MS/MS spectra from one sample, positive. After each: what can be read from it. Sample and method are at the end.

{"id": 1, "precursor": 328.2332, "charge": "1+", "moz": [87.0443, 89.0598, 101.0598, 103.0754, 107.0704, 133.0858, 147.1015, 151.0969, 161.1172, 177.1121, 191.1276, 195.1226, 211.0769, 305.0911, 311.2065], "intensity": [5, 100, 3, 16, 3, 39, 18, 2, 2, 4, 4, 8, 6, 2, 22], "annotation": ["C4H7O2+", "C4H9O2+", "", "C5H11O2+", "", "C6H13O3+", "C7H15O3+", "", "", "C8H17O4+", "", "C8H19O5+", "", "", "C14H31O7+ loss of NH3"]}
Likely formula C14H30O7 ([M+NH4]+, ion C14H34NO7+). It comes off at 2.6 min.
Chance of each structure for C14H30O7 [M+NH4]+: 0.10 OCCCOCCOCCOCCOCCOCCCO; 0.05 OCCCOCCCOCCOCCOCCOCCO (in silico); 0.04 CC(O)COC(C)COCCOCCOCCOCCO (in silico); 0.81 other

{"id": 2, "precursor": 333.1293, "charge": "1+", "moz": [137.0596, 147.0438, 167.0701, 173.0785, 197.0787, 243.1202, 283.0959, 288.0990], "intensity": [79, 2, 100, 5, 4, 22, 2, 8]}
Unassigned. It comes off at 2.1 min.

{"id": 3, "precursor": 393.1728, "charge": "1+", "moz": [151.0384, 171.0625, 173.0781, 179.0700, 199.0940, 203.0692, 215.0890, 217.1042, 227.1246, 231.0653, 243.1200, 257.0992, 287.1109, 287.1461, 331.1356, 331.1725, 335.1673, 347.1670, 349.1472, 375.1608, 393.1726], "intensity": [1, 1, 1, 1, 2, 1, 1, 1, 1, 1, 11, 1, 1, 18, 1, 6, 1, 1, 1, 1, 100], "annotation": ["", "C6H12NaO4+", "C6H14NaO4+", "", "C8H16NaO4+", "", "", "", "C10H20NaO4+", "", "C10H20NaO5+", "C10H18NaO6+", "", "C12H24NaO6+", "C13H24NaO8+ loss of C2H6O2", "C14H28NaO7+ loss of CH2O3", "", "C14H28NaO8+ loss of CH2O2", "", "", "precursor"]}
Likely formula C15H30O10 ([M+Na]+, ion C15H30NaO10+). It comes off at 2.1 min.
Chance of each structure for C15H30O10 [M+Na]+: 0.11 O=C(O)OCCOCCOCCOCCOCCOCCOCCO; 0.07 O=C(O)C(O)COCCOCCOCCOCCOCCOCCO (in silico); 0.82 other

{"id": 4, "precursor": 349.1467, "charge": "1+", "moz": [171.0603, 173.0783, 199.0939, 213.0728, 243.0828, 243.1201, 257.0988, 287.1105, 287.1460, 291.1404, 305.1198, 349.1464], "intensity": [1, 2, 7, 1, 1, 18, 3, 3, 13, 1, 1, 100], "annotation": ["", "C6H14NaO4+", "C8H16NaO4+", "C8H14NaO5+", "C9H16NaO6+", "C10H20NaO5+", "C10H18NaO6+ loss of C3H8O3", "C11H20NaO7+ loss of C2H6O2", "C12H24NaO6+ loss of CH2O3", "C11H24NaO7+ loss of C2H2O2", "", "precursor"]}
Likely formula C13H26O9 ([M+Na]+, ion C13H26NaO9+). It comes off at 1.2 min.
Chance of each structure for C13H26O9 [M+Na]+: 0.16 O=C(O)OCCOCCOCCOCCOCCOCCO; 0.84 other

{"id": 5, "precursor": 550.3428, "charge": "1+", "moz": [81.0699, 83.0492, 85.0649, 87.0441, 89.0597, 97.0648, 101.0597, 109.0648, 111.0805, 113.0597, 115.0754, 127.0753, 131.0703, 133.0858, 159.1014, 171.1016, 177.1122, 206.0552, 215.1272, 339.2018, 383.2285, 427.2540, 515.3056, 533.3164], "intensity": [5, 100, 3, 26, 57, 4, 2, 12, 2, 6, 3, 41, 5, 34, 2, 13, 4, 2, 8, 2, 2, 3, 4, 28], "annotation": ["C6H9+", "C5H7O+", "", "C4H7O2+", "C4H9O2+", "C6H9O+", "", "C7H9O+", "", "C6H9O2+", "", "C7H11O2+", "C6H11O3+", "C6H13O3+", "", "C9H15O3+", "", "", "C11H19O4+", "", "", "", "", "C23H49O13+ loss of NH3"]}
Likely formula C23H48O13 ([M+NH4]+, ion C23H52NO13+). It comes off at 2.7 min.
Chance of each structure for C23H48O13 [M+NH4]+: 0.08 OCCOCCOCCOCCOCCOCC(O)COCCOCCOCCOCCOCCO (in silico); 0.06 OCCOCCOCCOCCOCCOCC(O)CC(O)COCCOCCOCCOCCO (in silico); 0.86 other

{"id": 6, "precursor": 416.2858, "charge": "1+", "moz": [87.0442, 89.0598, 99.0440, 101.0597, 103.0754, 107.0705, 131.0698, 133.0859, 143.1180, 147.0471, 147.1013, 177.1120, 191.1273, 195.1225, 235.1530, 371.2071, 399.2588], "intensity": [7, 100, 3, 2, 15, 2, 4, 58, 3, 2, 13, 11, 5, 2, 2, 2, 8], "annotation": ["C4H7O2+", "C4H9O2+", "", "", "C5H11O2+", "", "", "C6H13O3+", "", "", "C7H15O3+", "C8H17O4+", "C9H19O4+", "", "", "", "C18H39O9+ loss of NH3"]}
Likely formula C18H38O9 ([M+NH4]+, ion C18H42NO9+). It comes off at 2.9 min.
Chance of each structure for C18H38O9 [M+NH4]+: 0.13 CC(O)COC(C)COCCOCCOCCOCCOCCOCCO (in silico); 0.05 COCCOCCOCCOCCOCCOCCOCCOCCCO; 0.05 COCCOCCOCCOCCOCCOCCOCCOCCOC; 0.03 CC(CO)OCC(C)OCCOCCOCCOCCOCCOCCO (in silico); 0.74 other

{"id": 7, "precursor": 321.2021, "charge": "1+", "moz": [83.0855, 88.0393, 99.0440, 100.1120, 117.0544, 126.0912, 143.1177, 161.0807, 170.1174, 187.1439, 205.1539, 259.1649, 303.1413, 321.2020], "intensity": [3, 11, 49, 40, 4, 4, 35, 37, 50, 100, 6, 4, 30, 85], "annotation": ["", "C3H6NO2+", "C5H7O2+", "C6H14N+", "C5H9O3+", "", "C7H15N2O+", "C7H13O4+", "C9H16NO2+", "C9H19N2O2+", "C9H21N2O3+", "", "", "precursor"]}
Likely formula C14H28N2O6 ([M+H]+, ion C14H29N2O6+). It comes off at 1.9 min.

{"id": 8, "precursor": 295.1753, "charge": "1+", "moz": [81.0699, 83.0492, 85.0648, 87.0441, 89.0596, 102.0549, 109.0647, 115.0752, 127.0752, 129.0907, 133.0858, 145.0858, 171.1013, 277.1639, 295.1755], "intensity": [4, 100, 3, 14, 22, 3, 4, 6, 87, 3, 8, 3, 3, 2, 14], "annotation": ["C6H9+", "C5H7O+", "", "C4H7O2+", "C4H9O2+", "", "", "C6H11O2+", "C7H11O2+", "", "C6H13O3+", "", "", "", "precursor"]}
Likely formula C13H26O7 ([M+H]+, ion C13H27O7+). It comes off at 1.2 min.

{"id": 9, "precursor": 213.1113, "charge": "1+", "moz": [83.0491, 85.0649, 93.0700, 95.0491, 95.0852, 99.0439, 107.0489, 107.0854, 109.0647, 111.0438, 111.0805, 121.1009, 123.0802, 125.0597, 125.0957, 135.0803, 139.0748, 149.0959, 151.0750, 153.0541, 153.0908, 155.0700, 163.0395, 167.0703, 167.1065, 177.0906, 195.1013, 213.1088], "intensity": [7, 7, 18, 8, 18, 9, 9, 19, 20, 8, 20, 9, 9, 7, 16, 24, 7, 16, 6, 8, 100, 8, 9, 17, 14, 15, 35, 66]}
Not annotated. It comes off at 1.8 min.

{"id": 10, "precursor": 244.1540, "charge": "1+", "moz": [84.0445, 86.0601, 86.0964, 87.0997, 96.0809, 105.0700, 107.0856, 109.1013, 125.0959, 143.1065, 163.0756, 168.1381, 170.1167, 181.0494, 182.0529, 184.1331, 185.1171, 186.1492, 198.1315, 208.1702, 226.1803, 229.1099, 232.0309], "intensity": [7, 100, 7, 6, 4, 5, 4, 4, 16, 53, 5, 13, 6, 17, 66, 3, 4, 5, 7, 4, 9, 29, 3], "annotation": ["C4H6NO+", "C4H8NO+", "C5H12N+", "", "", "C8H9+", "C8H11+", "", "", "C8H15O2+", "C10H11O2+ loss of C2H11NO2", "C10H18NO+ loss of C2H4O3", "C9H16NO2+ loss of C3H6O2", "", "", "", "", "C10H20NO2+ loss of C2H2O2", "", "", "", "", ""]}
Composition C12H22NO4+; not identified further. This ion alone may not settle the call. It comes off at 2.1 min.

{"id": 11, "precursor": 167.1430, "charge": "1+", "moz": [79.0544, 81.0700, 83.0493, 83.0856, 84.9597, 85.0648, 91.0541, 93.0699, 95.0854, 97.0648, 97.1010, 99.0803, 102.9701, 107.0855, 109.0647, 109.1011, 111.0804, 121.1011, 123.0440, 123.0802, 123.1167, 124.0519, 125.0960, 131.0854, 149.0594, 149.0963, 149.1324, 167.1429], "intensity": [8, 27, 4, 38, 15, 6, 3, 22, 14, 11, 3, 2, 3, 32, 8, 8, 17, 17, 5, 3, 5, 2, 8, 3, 2, 6, 77, 100], "annotation": ["C6H7+ loss of C5H12O", "C6H9+ loss of C5H10O", "C5H7O+ loss of C6H12", "C6H11+ loss of C5H8O", "", "C5H9O+ loss of C6H10", "", "C7H9+ loss of C4H10O", "C7H11+ loss of C4H8O", "C6H9O+ loss of C5H10", "", "", "", "C8H11+ loss of C3H8O", "C7H9O+ loss of C4H10", "C8H13+ loss of C3H6O", "C7H11O+ loss of C4H8", "C9H13+ loss of C2H6O", "", "", "C9H15+ loss of C2H4O", "", "", "", "", "", "C11H17+ loss of H2O", "precursor"]}
Composition C11H19O+; not identified further. It comes off at 4.2 min.

{"id": 12, "precursor": 409.2587, "charge": "1+", "moz": [81.0699, 83.0493, 83.0856, 91.0542, 93.0699, 95.0493, 95.0855, 97.1010, 99.0440, 105.0698, 107.0855, 109.0649, 109.1011, 111.0804, 119.0856, 121.1010, 123.0800, 125.0961, 127.1114, 133.1013, 135.0804, 137.0960, 145.1011, 147.1168, 149.0961, 159.1163, 163.1118, 409.2592], "intensity": [20, 8, 14, 10, 15, 8, 18, 10, 16, 13, 20, 14, 9, 9, 12, 11, 10, 22, 10, 13, 10, 10, 9, 12, 8, 8, 11, 100], "annotation": ["C6H9+", "C5H7O+", "C6H11+", "C7H7+", "C7H9+", "C6H7O+", "C7H11+", "", "C5H7O2+", "C8H9+", "C8H11+", "C7H9O+", "C8H13+", "C7H11O+", "C9H11+", "C9H13+", "C8H11O+", "", "", "C10H13+", "C9H11O+", "C9H13O+", "C11H13+", "C11H15+", "C10H13O+", "C12H15+", "C11H15O+", "precursor"]}
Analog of 5-(4-acetyloxy-3-hydroxy-2,5,5,8a-tetramethyl-3,4,4a,6,7,8-hexahydronaphthalen-1-yl)-3-methylpentanoic acid (CC(=O)OC1C(O)C(C)=C(CCC(C)CC(=O)O)C2(C)CCCC(C)(C)C12); mass difference +27.9949, +CO. That gives C23H36O6 ([M+H]+). The scaffold is a hypothesis. It comes off at 4.8 min.

{"id": 13, "precursor": 473.2608, "charge": "1+", "moz": [81.0700, 83.0492, 88.0393, 89.0595, 96.0809, 98.0963, 99.0442, 101.0346, 113.0346, 124.0758, 142.0863, 142.1226, 153.1020, 181.0971, 186.1123, 224.1027, 238.1186, 280.2020, 305.1573, 306.1797, 323.2078, 349.1871, 351.2031, 367.2341, 375.1640, 393.2143, 411.2234, 455.2473], "intensity": [6, 5, 6, 4, 6, 28, 7, 6, 10, 16, 8, 4, 20, 8, 12, 13, 100, 6, 8, 8, 8, 88, 6, 44, 5, 9, 35, 5], "annotation": ["C6H9+", "C5H7O+", "C3H6NO2+", "C4H9O2+", "C6H10N+", "C6H12N+", "C5H7O2+", "C3H5N2O2+", "C4H5N2O2+", "C7H10NO+", "C7H12NO2+", "C8H16NO+", "C8H13N2O+", "C9H13N2O2+", "C9H16NO3+", "C10H14N3O3+", "C11H16N3O3+", "C15H26N3O2+", "", "C16H24N3O3+", "", "C16H29O8+", "", "", "", "C19H29N4O5+ loss of C2H8O3", "C19H31N4O6+ loss of C2H6O2", "C21H35N4O7+ loss of H2O"]}
Likely formula C21H36N4O8 ([M+H]+, ion C21H37N4O8+). It comes off at 3.2 min.

{"id": 14, "precursor": 218.1745, "charge": "1+", "moz": [95.0852, 97.1010, 118.0861, 119.0854, 122.0965, 137.0959, 140.1069, 154.1223, 158.1175, 159.1015, 165.0906, 172.1333, 176.0698, 182.1171, 186.0542, 190.1433, 194.9436, 200.1276, 218.1749], "intensity": [6, 3, 29, 3, 2, 4, 21, 3, 72, 7, 2, 5, 2, 4, 6, 2, 3, 4, 100], "annotation": ["C7H11+", "C7H13+", "C5H12NO2+", "C9H11+ loss of C2H13NO3", "", "C9H13O+ loss of C2H11NO2", "C8H14NO+ loss of C3H10O2", "", "C8H16NO2+ loss of C3H8O", "C8H15O3+ loss of C3H9N", "", "C9H18NO2+ loss of C2H6O", "", "", "", "", "", "", "precursor"]}
Composition C11H24NO3+; not identified further. It comes off at 0.9 min.

{"id": 15, "precursor": 275.1966, "charge": "1+", "moz": [83.0857, 97.0648, 98.0964, 100.1121, 115.0753, 117.1386, 126.0913, 143.1179, 161.0961, 161.1284, 173.0593, 185.0961, 213.1958, 215.0701, 233.0808, 239.1754, 257.1858, 275.1966], "intensity": [5, 7, 3, 36, 31, 5, 8, 100, 3, 4, 2, 5, 3, 6, 4, 14, 10, 97], "annotation": ["C6H11+", "C6H9O+", "", "C6H14N+", "C6H11O2+", "C6H17N2+", "C7H12NO+", "C7H15N2O+", "", "C7H17N2O2+", "", "", "", "", "", "C13H23N2O2+ loss of 2 H2O", "C13H25N2O3+ loss of H2O", "precursor"]}
Likely formula C13H26N2O4 ([M+H]+, ion C13H27N2O4+). It comes off at 2.5 min.

{"id": 16, "precursor": 298.2224, "charge": "1+", "moz": [75.8802, 87.0439, 89.0597, 103.0383, 104.1068, 107.0707, 124.9996, 133.0858, 147.1012, 151.0959, 153.0540, 177.1121, 184.0730, 191.1270, 195.1217, 209.1383, 211.0568, 241.9874, 253.1643, 270.3115, 280.1544, 280.1880], "intensity": [3, 18, 100, 4, 74, 4, 13, 51, 12, 8, 5, 17, 21, 5, 5, 4, 19, 10, 67, 4, 11, 6], "annotation": ["", "C4H7O2+", "C4H9O2+", "C4H7O3+", "", "C4H11O3+", "", "C6H13O3+", "C7H15O3+", "C6H15O4+", "", "", "", "", "C8H19O5+", "C9H21O5+ loss of C4H11NO", "", "", "C11H25O6+ loss of C2H7N", "", "", ""]}
Composition C13H32NO6+; not identified further. It comes off at 1.9 min.

{"id": 17, "precursor": 429.2324, "charge": "1+", "moz": [81.0700, 83.0493, 85.0648, 87.0441, 89.0597, 97.0647, 99.0440, 101.0597, 103.0752, 109.0648, 113.0598, 115.0753, 117.0546, 127.0753, 131.0703, 133.0859, 143.0704, 151.0966, 171.1013, 215.1279, 217.1069, 261.1333, 279.1434, 305.1585, 339.2022, 357.2125, 393.2133, 411.2219], "intensity": [4, 100, 6, 29, 38, 4, 28, 6, 2, 8, 3, 4, 31, 27, 3, 16, 3, 3, 8, 3, 4, 4, 5, 6, 3, 3, 3, 20], "annotation": ["C6H9+", "C5H7O+", "C5H9O+", "C4H7O2+", "C4H9O2+", "", "C5H7O2+", "C5H9O2+", "", "C7H9O+", "", "", "C5H9O3+", "C7H11O2+", "", "C6H13O3+", "", "", "C9H15O3+", "", "", "", "C12H23O7+", "", "", "", "", "C18H35O10+ loss of H2O"]}
Likely formula C18H36O11 ([M+H]+, ion C18H37O11+). It comes off at 2.4 min.

{"id": 18, "precursor": 488.3433, "charge": "1+", "moz": [85.0648, 87.0441, 89.0597, 101.0597, 103.0753, 117.0910, 133.0858, 147.1014, 161.1176, 177.1124, 191.1278, 205.1433, 471.3163], "intensity": [3, 10, 100, 9, 23, 3, 47, 18, 3, 5, 7, 3, 6], "annotation": ["", "C4H7O2+", "C4H9O2+", "C5H9O2+", "C5H11O2+", "", "C6H13O3+", "C7H15O3+", "", "C8H17O4+", "C9H19O4+", "", "C22H47O10+ loss of NH3"]}
Likely formula C22H46O10 ([M+NH4]+, ion C22H50NO10+). It comes off at 3.4 min.
Chance of each structure for C22H46O10 [M+NH4]+: 0.28 CCCOCCOCCOCCOCCOCCOCCOCCOCCOCCOC; 0.11 COCCOCCOCCOCCOCCOCCOCCOCCOCCOC(C)C; 0.61 other

{"id": 19, "precursor": 516.3757, "charge": "1+", "moz": [81.0701, 83.0493, 85.0649, 87.0439, 89.0597, 95.0490, 95.0857, 97.0649, 99.0439, 99.0806, 101.0597, 103.0753, 107.0854, 115.0754, 117.0908, 121.1012, 123.0805, 125.0961, 133.0860, 133.1012, 145.0860, 147.1014, 161.1172, 191.1280, 205.1438, 219.1592, 263.1844, 499.3464], "intensity": [5, 6, 6, 13, 100, 6, 4, 5, 8, 5, 30, 98, 5, 11, 17, 4, 4, 4, 16, 4, 4, 44, 28, 4, 14, 8, 8, 9], "annotation": ["C6H9+", "C5H7O+", "C5H9O+", "C4H7O2+", "C4H9O2+", "C6H7O+", "C7H11+", "C6H9O+", "C5H7O2+", "C6H11O+", "C5H9O2+", "C5H11O2+", "C8H11+", "C6H11O2+", "C6H13O2+", "", "C8H11O+", "", "C6H13O3+", "C10H13+", "", "C7H15O3+", "C8H17O3+", "C9H19O4+", "C10H21O4+", "C11H23O4+", "C13H27O5+", "C24H51O10+ loss of NH3"]}
Likely formula C24H50O10 ([M+NH4]+, ion C24H54NO10+). Class: Organooxygen compounds. It comes off at 3.8 min.

{"id": 20, "precursor": 422.2745, "charge": "1+", "moz": [81.0700, 85.0649, 93.0700, 97.0647, 99.0442, 107.0855, 109.0648, 113.0596, 115.0753, 125.0962, 133.1012, 141.0908, 159.1015, 273.1694, 278.1818, 387.2381, 404.2501], "intensity": [2, 2, 2, 18, 4, 3, 3, 3, 100, 3, 3, 14, 68, 23, 4, 5, 8], "annotation": ["", "", "", "C6H9O+", "C5H7O2+", "", "", "", "C6H11O2+", "", "", "C8H13O2+", "C8H15O3+", "C14H25O5+", "", "C20H35O7+ loss of H2O + NH3", ""]}
Likely formula C20H36O8 ([M+NH4]+, ion C20H40NO8+). It comes off at 4.3 min.
Chance of each structure for C20H36O8 [M+NH4]+: 0.14 O=C(CCCCCOC(=O)CCCCCOC(=O)CCCCCO)OCCO; 0.05 O=C(CCCCCO)OCCCCCC(=O)OCCOC(=O)CCCCCO (in silico); 0.81 other

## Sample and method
Study organism: Homo sapiens
Acquired on: Q Exactive
Study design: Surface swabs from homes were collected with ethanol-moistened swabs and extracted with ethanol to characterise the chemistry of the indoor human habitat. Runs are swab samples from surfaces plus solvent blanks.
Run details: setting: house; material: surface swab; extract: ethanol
Data set: Homechem LCMS data
Repository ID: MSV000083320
